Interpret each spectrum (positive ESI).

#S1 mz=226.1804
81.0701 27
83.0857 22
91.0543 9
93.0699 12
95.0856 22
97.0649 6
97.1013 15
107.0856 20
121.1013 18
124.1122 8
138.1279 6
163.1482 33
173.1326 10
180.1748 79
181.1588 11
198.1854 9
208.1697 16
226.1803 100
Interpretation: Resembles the [M+H-H2O]+ spectrum of Brassylic acid (O=C(O)CCCCCCCCCCCC(=O)O, m/z 227.1642); the precursor differs by +HN -O. Ion formula C13H24NO2+. Probably O replaced by NH (such as acid to amide); the site is not known. The scaffold is a hypothesis. Observed at 550 s.
Peak assignments: 81.0701: C6H9+; 83.0857: C6H11+; 91.0543: C7H7+; 93.0699: C7H9+; 95.0856: C7H11+; 97.0649: C6H9O+; 97.1013: C7H13+; 107.0856: C8H11+; 121.1013: C9H13+; 124.1122: C8H14N+; 138.1279: C9H16N+ (C4H8O2 lost); 163.1482: C12H19+ (CH5NO2 lost); 173.1326: C13H17+ (2 H2O + NH3 lost); 180.1748: C12H22N+ (CH2O2 lost); 181.1588: C12H21O+ (CH3NO lost); 208.1697: C13H22NO+ (H2O lost); 226.1803: C13H24NO2+ precursor

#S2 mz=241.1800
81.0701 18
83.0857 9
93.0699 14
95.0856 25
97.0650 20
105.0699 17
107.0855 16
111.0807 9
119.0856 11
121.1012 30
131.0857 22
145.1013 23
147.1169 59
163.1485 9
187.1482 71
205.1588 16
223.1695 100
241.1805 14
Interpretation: Ion formula C14H25O3+; adduct and structure open. Observed at 553 s.
Peak assignments: 81.0701: C6H9+; 83.0857: C6H11+; 93.0699: C7H9+; 95.0856: C7H11+; 97.0650: C6H9O+; 105.0699: C8H9+; 107.0855: C8H11+; 111.0807: C7H11O+; 119.0856: C9H11+; 121.1012: C9H13+; 131.0857: C10H11+; 145.1013: C11H13+ (C3H12O3 lost); 147.1169: C11H15+ (C3H10O3 lost); 163.1485: C12H19+ (C2H6O3 lost); 187.1482: C14H19+ (3 H2O lost); 205.1588: C14H21O+ (2 H2O lost); 223.1695: C14H23O2+ (H2O lost); 241.1805: C14H25O3+ precursor

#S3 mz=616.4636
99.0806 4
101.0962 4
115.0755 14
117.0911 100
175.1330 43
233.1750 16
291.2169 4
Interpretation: PPG (10), CC(O)COC(C)COC(C)COC(C)COC(C)COC(C)COC(C)COC(C)COC(C)COC(C)CO or a close isomer (C30H62O11, [M+NH4]+). Class: Organooxygen compounds. Observed at 554 s.
Ranked candidates for C30H62O11 [M+NH4]+: 0.48 PPG (10), CC(O)COC(C)COC(C)COC(C)COC(C)COC(C)COC(C)COC(C)COC(C)COC(C)CO; 0.10 CC(O)COC(C)COC(C)COC(C)COC(C)COCC(C)OCC(C)OCC(C)OCC(C)OCC(C)O; 0.42 none of these
Peak assignments: 115.0755: C6H11O2+; 117.0911: C6H13O2+; 175.1330: C9H19O3+; 233.1750: C12H25O4+

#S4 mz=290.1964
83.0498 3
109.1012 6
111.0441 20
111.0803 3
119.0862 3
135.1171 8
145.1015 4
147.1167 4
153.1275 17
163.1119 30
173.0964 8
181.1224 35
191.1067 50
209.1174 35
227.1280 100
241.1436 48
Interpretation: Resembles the [M+NH4]+ spectrum of 4-Oxododecanedioic acid (O=C(O)CCCCCCCC(=O)CCC(=O)O, m/z 262.1649); the precursor differs by +C2H4. Formula C14H24O5, [M+NH4]+. The formula is firmer than the structure. Observed at 557 s.
Peak assignments: 83.0498: C5H7O+; 109.1012: C8H13+; 111.0441: C6H7O2+; 111.0803: C7H11O+; 119.0862: C9H11+; 135.1171: C10H15+; 145.1015: C11H13+; 147.1167: C11H15+; 153.1275: C10H17O+; 163.1119: C11H15O+; 173.0964: C12H13O+; 181.1224: C11H17O2+; 191.1067: C12H15O2+ (C2H13NO3 lost); 209.1174: C12H17O3+ (C2H11NO2 lost); 227.1280: C12H19O4+ (C2H9NO lost)

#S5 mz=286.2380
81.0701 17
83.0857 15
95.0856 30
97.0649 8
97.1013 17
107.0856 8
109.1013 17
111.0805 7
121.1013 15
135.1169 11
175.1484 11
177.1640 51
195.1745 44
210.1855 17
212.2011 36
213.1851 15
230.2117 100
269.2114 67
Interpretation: Ion formula C16H32NO3+; adduct and structure open. Observed at 559 s.
Peak assignments: 81.0701: C6H9+; 83.0857: C6H11+; 95.0856: C7H11+; 97.0649: C6H9O+; 97.1013: C7H13+; 107.0856: C8H11+; 109.1013: C8H13+; 111.0805: C7H11O+; 121.1013: C9H13+; 135.1169: C10H15+; 175.1484: C13H19+; 177.1640: C13H21+; 195.1745: C13H23O+ (C3H9NO2 lost); 210.1855: C13H24NO+ (C3H8O2 lost); 212.2011: C13H26NO+ (C3H6O2 lost); 213.1851: C13H25O2+ (C3H7NO lost); 230.2117: C13H28NO2+ (C3H4O lost); 269.2114: C16H29O3+ (NH3 lost)

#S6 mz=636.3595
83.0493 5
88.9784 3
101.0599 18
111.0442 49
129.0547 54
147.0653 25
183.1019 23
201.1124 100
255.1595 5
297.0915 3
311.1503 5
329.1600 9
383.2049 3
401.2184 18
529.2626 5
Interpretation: Ion C30H54NO13+, likely [M+NH4]+ of C30H50O13; structure open. Observed at 561 s.
Ranked candidates for C30H50O13 [M+NH4]+: 0.19 O=C(O)CCCCC(=O)OCCCCOC(=O)CCCCC(=O)OCCCCOC(=O)CCCCC(=O)OCCCCO (in silico); 0.81 none of these
Peak assignments: 83.0493: C5H7O+; 101.0599: C5H9O2+; 111.0442: C6H7O2+; 129.0547: C6H9O3+; 147.0653: C6H11O4+; 183.1019: C10H15O3+; 201.1124: C10H17O4+; 255.1595: C14H23O4+; 329.1600: C16H25O7+; 401.2184: C20H33O8+

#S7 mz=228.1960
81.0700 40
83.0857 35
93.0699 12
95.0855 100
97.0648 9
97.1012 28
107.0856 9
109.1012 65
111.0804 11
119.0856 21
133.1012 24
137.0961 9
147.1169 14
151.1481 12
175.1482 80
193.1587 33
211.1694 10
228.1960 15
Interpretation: Ion formula C13H26NO2+; adduct and structure open. Class: Fatty Acyls. Observed at 564 s.
Peak assignments: 81.0700: C6H9+; 83.0857: C6H11+; 93.0699: C7H9+; 95.0855: C7H11+; 97.0648: C6H9O+; 97.1012: C7H13+; 107.0856: C8H11+; 109.1012: C8H13+; 111.0804: C7H11O+; 119.0856: C9H11+; 133.1012: C10H13+ (C3H13NO2 lost); 147.1169: C11H15+ (C2H11NO2 lost); 151.1481: C11H19+ (C2H7NO2 lost); 175.1482: C13H19+ (2 H2O + NH3 lost); 193.1587: C13H21O+ (H2O + NH3 lost); 211.1694: C13H23O2+ (NH3 lost); 228.1960: C13H26NO2+ precursor

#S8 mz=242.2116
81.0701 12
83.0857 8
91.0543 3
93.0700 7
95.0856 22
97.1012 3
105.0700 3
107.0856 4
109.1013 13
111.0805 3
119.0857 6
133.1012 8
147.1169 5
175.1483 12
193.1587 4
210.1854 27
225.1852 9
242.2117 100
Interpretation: Ion formula C14H28NO2+; adduct and structure open. Observed at 565 s.
Peak assignments: 81.0701: C6H9+; 83.0857: C6H11+; 91.0543: C7H7+; 93.0700: C7H9+; 95.0856: C7H11+; 97.1012: C7H13+; 105.0700: C8H9+; 107.0856: C8H11+; 109.1013: C8H13+; 111.0805: C7H11O+; 119.0857: C9H11+; 133.1012: C10H13+; 147.1169: C11H15+ (C3H13NO2 lost); 175.1483: C13H19+ (CH9NO2 lost); 193.1587: C13H21O+ (CH7NO lost); 210.1854: C13H24NO+ (CH4O lost); 225.1852: C14H25O2+ (NH3 lost); 242.2117: C14H28NO2+ precursor

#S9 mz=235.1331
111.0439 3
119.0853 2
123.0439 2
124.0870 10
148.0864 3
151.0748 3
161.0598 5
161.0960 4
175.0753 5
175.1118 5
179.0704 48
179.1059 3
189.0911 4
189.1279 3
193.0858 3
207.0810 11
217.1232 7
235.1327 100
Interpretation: Ion formula C14H19O3+; adduct and structure open. Observed at 571 s.
Peak assignments: 111.0439: C6H7O2+; 119.0853: C9H11+; 123.0439: C7H7O2+; 151.0748: C9H11O2+ (C5H8O lost); 161.0598: C10H9O2+ (C4H10O lost); 161.0960: C11H13O+ (C3H6O2 lost); 175.0753: C11H11O2+ (C3H8O lost); 175.1118: C12H15O+ (C2H4O2 lost); 179.0704: C10H11O3+ (C4H8 lost); 179.1059: C11H15O2+ (C3H4O lost); 189.0911: C12H13O2+ (C2H6O lost); 189.1279: C13H17O+ (CH2O2 lost); 193.0858: C11H13O3+ (C3H6 lost); 217.1232: C14H17O2+ (H2O lost); 235.1327: C14H19O3+ precursor

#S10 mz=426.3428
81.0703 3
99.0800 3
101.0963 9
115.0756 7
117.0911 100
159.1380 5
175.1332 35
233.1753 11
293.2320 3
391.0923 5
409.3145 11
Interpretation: Ion C21H48NO7+, likely [M+NH4]+ of C21H44O7; structure open. Observed at 573 s.
Ranked candidates for C21H44O7 [M+NH4]+: 0.14 CC(O)COC(C)COC(C)COC(C)COC(C)COC(C)COC(C)C (in silico); 0.06 CC(C)OC(C)COC(C)COC(C)COC(C)COC(C)COC(C)CO; 0.05 CCCOCC(C)OCC(C)OCC(C)OCC(C)OCC(C)OCC(C)O (in silico); 0.03 CCCOC(C)COC(C)COC(C)COC(C)COC(C)COC(C)CO (in silico); 0.72 none of these
Peak assignments: 101.0963: C6H13O+; 115.0756: C6H11O2+; 117.0911: C6H13O2+; 159.1380: C9H19O2+; 175.1332: C9H19O3+; 233.1753: C12H25O4+

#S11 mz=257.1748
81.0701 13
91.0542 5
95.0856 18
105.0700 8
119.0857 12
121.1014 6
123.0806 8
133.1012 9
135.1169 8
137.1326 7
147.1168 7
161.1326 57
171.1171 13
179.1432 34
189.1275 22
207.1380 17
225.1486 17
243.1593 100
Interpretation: Ion formula C14H25O4+; adduct and structure open. Observed at 581 s.
Peak assignments: 81.0701: C6H9+; 91.0542: C7H7+; 95.0856: C7H11+; 105.0700: C8H9+; 119.0857: C9H11+; 121.1014: C9H13+; 123.0806: C8H11O+; 133.1012: C10H13+; 135.1169: C10H15+; 137.1326: C10H17+; 147.1168: C11H15+; 161.1326: C12H17+ (C2H8O4 lost); 171.1171: C13H15+ (CH10O4 lost); 179.1432: C12H19O+ (C2H6O3 lost); 189.1275: C13H17O+ (CH8O3 lost); 207.1380: C13H19O2+ (CH6O2 lost); 225.1486: C13H21O3+ (CH4O lost); 243.1593: C13H23O4+ (CH2 lost)

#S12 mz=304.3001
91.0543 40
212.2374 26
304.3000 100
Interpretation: Benzododecinium, CCCCCCCCCCCC[N+](C)(C)Cc1ccccc1 or a close isomer (C21H38N, [M]+). Class: Benzene and substituted derivatives. Observed at 590 s.
Ranked candidates for C21H38N [M]+: 0.97 Benzododecinium, CCCCCCCCCCCC[N+](C)(C)Cc1ccccc1; 0.03 none of these
Peak assignments: 91.0543: C7H7+; 212.2374: C14H30N+ (C7H8 lost); 304.3000: C21H38N+ precursor

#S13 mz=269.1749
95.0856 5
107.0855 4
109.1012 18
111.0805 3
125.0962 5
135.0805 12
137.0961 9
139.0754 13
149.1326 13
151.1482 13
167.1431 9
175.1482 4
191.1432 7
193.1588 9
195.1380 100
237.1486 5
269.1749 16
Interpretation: Ion formula C15H25O4+; adduct and structure open. Observed at 594 s.
Peak assignments: 95.0856: C7H11+; 109.1012: C8H13+; 125.0962: C8H13O+; 135.0805: C9H11O+; 137.0961: C9H13O+; 139.0754: C8H11O2+; 149.1326: C11H17+; 151.1482: C11H19+; 167.1431: C11H19O+; 175.1482: C13H19+ (C2H6O4 lost); 191.1432: C13H19O+ (C2H6O3 lost); 193.1588: C13H21O+ (C2H4O3 lost); 195.1380: C12H19O2+ (C3H6O2 lost); 237.1486: C14H21O3+ (CH4O lost); 269.1749: C15H25O4+ precursor

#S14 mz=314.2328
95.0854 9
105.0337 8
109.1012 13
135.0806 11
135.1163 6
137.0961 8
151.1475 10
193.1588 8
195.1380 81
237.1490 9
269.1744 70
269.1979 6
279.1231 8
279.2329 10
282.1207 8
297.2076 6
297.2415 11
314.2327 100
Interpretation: Ion formula C17H32NO4+; adduct and structure open. Observed at 594 s.
Peak assignments: 95.0854: C7H11+; 105.0337: C7H5O+; 109.1012: C8H13+; 135.0806: C9H11O+; 135.1163: C10H15+; 137.0961: C9H13O+; 151.1475: C11H19+; 193.1588: C13H21O+; 195.1380: C12H19O2+; 237.1490: C14H21O3+ (C3H11NO lost); 269.1744: C15H25O4+ (C2H7N lost); 314.2327: C17H32NO4+ precursor

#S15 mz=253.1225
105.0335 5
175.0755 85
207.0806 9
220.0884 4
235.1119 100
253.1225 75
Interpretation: Ion C17H17O2+, likely [M+H]+ of C17H16O2; structure open. Observed at 594 s.
Peak assignments: 105.0335: C7H5O+; 175.0755: C11H11O2+ (C6H6 lost); 207.0806: C15H11O+ (C2H6O lost); 235.1119: C17H15O+ (H2O lost); 253.1225: C17H17O2+ precursor

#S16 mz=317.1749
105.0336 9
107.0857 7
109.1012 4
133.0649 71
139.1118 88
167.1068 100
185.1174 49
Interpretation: Ion C19H25O4+, likely [M+H]+ of C19H24O4; structure open. Observed at 595 s.
Peak assignments: 105.0336: C7H5O+; 107.0857: C8H11+; 109.1012: C8H13+; 133.0649: C9H9O+; 139.1118: C9H15O+; 167.1068: C10H15O2+; 185.1174: C10H17O3+

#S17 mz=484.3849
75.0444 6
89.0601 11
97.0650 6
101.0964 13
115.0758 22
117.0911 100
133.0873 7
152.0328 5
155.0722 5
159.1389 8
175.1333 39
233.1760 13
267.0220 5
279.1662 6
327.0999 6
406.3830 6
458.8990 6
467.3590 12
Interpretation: Ion C24H54NO8+, likely [M+NH4]+ of C24H50O8; structure open. Class: Organooxygen compounds. Observed at 598 s.
Ranked candidates for C24H50O8 [M+NH4]+: 0.20 CCCOC(C)COC(C)COC(C)COC(C)COC(C)COC(C)COC(C)CO; 0.14 CC(O)COC(C)COC(C)COC(C)COC(C)COC(C)COC(C)COC(C)C (in silico); 0.66 none of these
Peak assignments: 75.0444: C3H7O2+; 89.0601: C4H9O2+; 97.0650: C6H9O+; 101.0964: C6H13O+; 115.0758: C6H11O2+; 117.0911: C6H13O2+; 159.1389: C9H19O2+; 175.1333: C9H19O3+; 467.3590: C24H51O8+ (NH3 lost)

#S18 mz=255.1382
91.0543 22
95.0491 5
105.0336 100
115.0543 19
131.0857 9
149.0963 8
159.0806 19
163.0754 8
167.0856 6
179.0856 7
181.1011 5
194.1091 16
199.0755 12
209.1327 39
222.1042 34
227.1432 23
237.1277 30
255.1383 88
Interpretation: Ion formula C17H19O2+; adduct and structure open. Observed at 599 s.
Peak assignments: 91.0543: C7H7+; 95.0491: C6H7O+; 105.0336: C7H5O+; 115.0543: C9H7+; 131.0857: C10H11+; 149.0963: C10H13O+; 159.0806: C11H11O+ (C6H8O lost); 163.0754: C10H11O2+ (C7H8 lost); 167.0856: C13H11+ (C4H8O2 lost); 179.0856: C14H11+ (C3H8O2 lost); 181.1011: C14H13+ (C3H6O2 lost); 194.1091: C15H14+•; 199.0755: C13H11O2+ (C4H8 lost); 209.1327: C16H17+ (CH2O2 lost); 222.1042: C16H14O+•; 227.1432: C16H19O+ (CO lost); 237.1277: C17H17O+ (H2O lost); 255.1383: C17H19O2+ precursor

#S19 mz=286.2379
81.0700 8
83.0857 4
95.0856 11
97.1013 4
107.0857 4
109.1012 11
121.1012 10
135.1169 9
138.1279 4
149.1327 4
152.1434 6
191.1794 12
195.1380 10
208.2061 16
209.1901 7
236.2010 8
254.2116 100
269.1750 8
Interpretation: Ion C16H32NO3+, likely [M+H]+ of C16H31NO3; structure open. Observed at 601 s.
Peak assignments: 81.0700: C6H9+; 83.0857: C6H11+; 95.0856: C7H11+; 109.1012: C8H13+; 121.1012: C9H13+; 135.1169: C10H15+; 149.1327: C11H17+; 152.1434: C10H18N+; 191.1794: C14H23+ (C2H9NO3 lost); 208.2061: C14H26N+ (C2H6O3 lost); 209.1901: C14H25O+ (C2H7NO2 lost); 236.2010: C15H26NO+ (CH6O2 lost); 254.2116: C15H28NO2+ (CH4O lost)

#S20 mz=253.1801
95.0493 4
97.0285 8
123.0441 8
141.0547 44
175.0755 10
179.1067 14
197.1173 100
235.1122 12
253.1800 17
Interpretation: Ion C15H25O3+, likely [M+H]+ of C15H24O3; structure open. Observed at 602 s.
Ranked candidates for C15H24O3 [M+H]+: 0.09 5,7-ditert-butyl-8-oxabicyclo[3.2.1]octane-3,6-dione, CC(C)(C)C1C(=O)C2(C(C)(C)C)CC(=O)CC1O2; 0.04 CC(C)(C)CC(=O)C=CC=CC(=O)OC(C)(C)C (in silico); 0.87 none of these
Peak assignments: 97.0285: C5H5O2+; 123.0441: C7H7O2+; 141.0547: C7H9O3+; 179.1067: C11H15O2+ (C4H10O lost); 197.1173: C11H17O3+ (C4H8 lost); 253.1800: C15H25O3+ precursor

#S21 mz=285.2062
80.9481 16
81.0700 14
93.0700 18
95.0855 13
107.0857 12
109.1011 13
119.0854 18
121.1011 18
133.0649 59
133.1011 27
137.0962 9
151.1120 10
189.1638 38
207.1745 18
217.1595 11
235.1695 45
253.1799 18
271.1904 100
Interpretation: Ion C16H29O4+, likely [M+H]+ of C16H28O4; structure open. Observed at 619 s.
Peak assignments: 81.0700: C6H9+; 93.0700: C7H9+; 95.0855: C7H11+; 107.0857: C8H11+; 109.1011: C8H13+; 119.0854: C9H11+; 121.1011: C9H13+; 133.0649: C9H9O+; 133.1011: C10H13+; 137.0962: C9H13O+; 151.1120: C10H15O+; 189.1638: C14H21+ (C2H8O4 lost); 207.1745: C14H23O+ (C2H6O3 lost); 217.1595: C15H21O+ (CH8O3 lost); 235.1695: C15H23O2+ (CH6O2 lost); 253.1799: C15H25O3+ (CH4O lost); 271.1904: C15H27O4+ (CH2 lost)

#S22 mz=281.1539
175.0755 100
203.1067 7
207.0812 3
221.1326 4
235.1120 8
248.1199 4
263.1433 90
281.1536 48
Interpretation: Ion C19H21O2+, likely [M+H]+ of C19H20O2; structure open. Observed at 621 s.
Peak assignments: 175.0755: C11H11O2+; 203.1067: C13H15O2+ (C6H6 lost); 221.1326: C17H17+ (C2H4O2 lost); 235.1120: C17H15O+ (C2H6O lost); 263.1433: C19H19O+ (H2O lost); 281.1536: C19H21O2+ precursor

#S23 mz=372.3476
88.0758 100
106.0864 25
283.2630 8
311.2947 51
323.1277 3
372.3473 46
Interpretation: Ion C22H46NO3+, likely [M+H]+ of C22H45NO3; structure open. Class: Fatty Acyls. Observed at 622 s.
Ranked candidates for C22H45NO3 [M+H]+: 0.28 N,N-bis(2-hydroxyethyl)octadecanamide, CCCCCCCCCCCCCCCCCC(=O)N(CCO)CCO; 0.24 2-(2-hydroxyethylamino)ethyl octadecanoate, CCCCCCCCCCCCCCCCCC(=O)OCCNCCO; 0.48 none of these
Peak assignments: 88.0758: C4H10NO+; 106.0864: C4H12NO2+; 283.2630: C18H35O2+ (C4H11NO lost); 311.2947: C20H39O2+ (C2H7NO lost); 372.3473: C22H46NO3+ precursor

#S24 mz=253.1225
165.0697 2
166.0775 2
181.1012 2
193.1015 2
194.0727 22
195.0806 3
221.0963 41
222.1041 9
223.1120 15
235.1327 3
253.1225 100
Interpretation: Ion formula C17H17O2+; adduct and structure open. Observed at 624 s.
Peak assignments: 165.0697: C13H9+ (C4H8O2 lost); 181.1012: C14H13+ (C3H4O2 lost); 194.0727: C14H10O+•; 195.0806: C14H11O+ (C3H6O lost); 221.0963: C16H13O+ (CH4O lost); 222.1041: C16H14O+•; 223.1120: C16H15O+ (CH2O lost); 253.1225: C17H17O2+ precursor

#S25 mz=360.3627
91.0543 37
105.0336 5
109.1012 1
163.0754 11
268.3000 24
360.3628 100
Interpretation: Cetalkonium, CCCCCCCCCCCCCCCC[N+](C)(C)Cc1ccccc1 or a close isomer (C25H46N, [M]+). Class: Benzene and substituted derivatives. Observed at 629 s.
Ranked candidates for C25H46N [M]+: 0.92 Cetalkonium, CCCCCCCCCCCCCCCC[N+](C)(C)Cc1ccccc1; 0.08 none of these
Peak assignments: 91.0543: C7H7+; 268.3000: C18H38N+ (C7H8 lost); 360.3628: C25H46N+ precursor

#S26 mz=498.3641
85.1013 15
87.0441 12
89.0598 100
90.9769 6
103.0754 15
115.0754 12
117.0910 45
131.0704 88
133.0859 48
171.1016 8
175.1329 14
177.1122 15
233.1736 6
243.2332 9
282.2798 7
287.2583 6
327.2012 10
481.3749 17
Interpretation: Ion C24H52NO9+, likely [M+NH4]+ of C24H48O9; structure open. Observed at 643 s.
Peak assignments: 85.1013: C6H13+; 87.0441: C4H7O2+; 89.0598: C4H9O2+; 103.0754: C5H11O2+; 115.0754: C6H11O2+; 117.0910: C6H13O2+; 131.0704: C6H11O3+; 133.0859: C6H13O3+; 171.1016: C9H15O3+; 175.1329: C9H19O3+; 177.1122: C8H17O4+; 287.2583: C17H35O3+; 327.2012: C14H31O8+

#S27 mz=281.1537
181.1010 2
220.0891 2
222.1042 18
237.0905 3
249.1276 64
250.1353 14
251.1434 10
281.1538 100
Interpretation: Ion formula C19H21O2+; adduct and structure open. Observed at 648 s.
Peak assignments: 222.1042: C16H14O+•; 237.0905: C16H13O2+ (C3H8 lost); 249.1276: C18H17O+ (CH4O lost); 250.1353: C18H18O+•; 251.1434: C18H19O+ (CH2O lost); 281.1538: C19H21O2+ precursor

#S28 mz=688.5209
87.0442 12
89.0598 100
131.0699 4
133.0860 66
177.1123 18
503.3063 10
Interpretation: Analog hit: Polidocanol | CCCCCCCCCCCCOCCOCCOCCOCCOCCOCCOCCOCCOCCO | [M+NH4]+ | delta +88.0524 | +C4H8O2. Likely C34H70O12, observed as [M+NH4]+. Treat the relationship as a lead only. Observed at 650 s.
Peak assignments: 87.0442: C4H7O2+; 89.0598: C4H9O2+; 131.0699: C6H11O3+; 133.0860: C6H13O3+; 177.1123: C8H17O4+; 503.3063: C22H47O12+

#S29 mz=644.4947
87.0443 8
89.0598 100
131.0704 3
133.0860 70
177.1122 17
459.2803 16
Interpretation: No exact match. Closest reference: Polidocanol, CCCCCCCCCCCCOCCOCCOCCOCCOCCOCCOCCOCCOCCO ([M+NH4]+ 600.4681), shifted by +44.0262 (+C2H4O). That gives C32H66O11 ([M+NH4]+). Treat the relationship as a lead only. Observed at 651 s.
Peak assignments: 87.0443: C4H7O2+; 89.0598: C4H9O2+; 131.0704: C6H11O3+; 133.0860: C6H13O3+; 177.1122: C8H17O4+; 459.2803: C20H43O11+

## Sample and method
Source given for the study: environmental samples
Acquired on: Q Exactive
Study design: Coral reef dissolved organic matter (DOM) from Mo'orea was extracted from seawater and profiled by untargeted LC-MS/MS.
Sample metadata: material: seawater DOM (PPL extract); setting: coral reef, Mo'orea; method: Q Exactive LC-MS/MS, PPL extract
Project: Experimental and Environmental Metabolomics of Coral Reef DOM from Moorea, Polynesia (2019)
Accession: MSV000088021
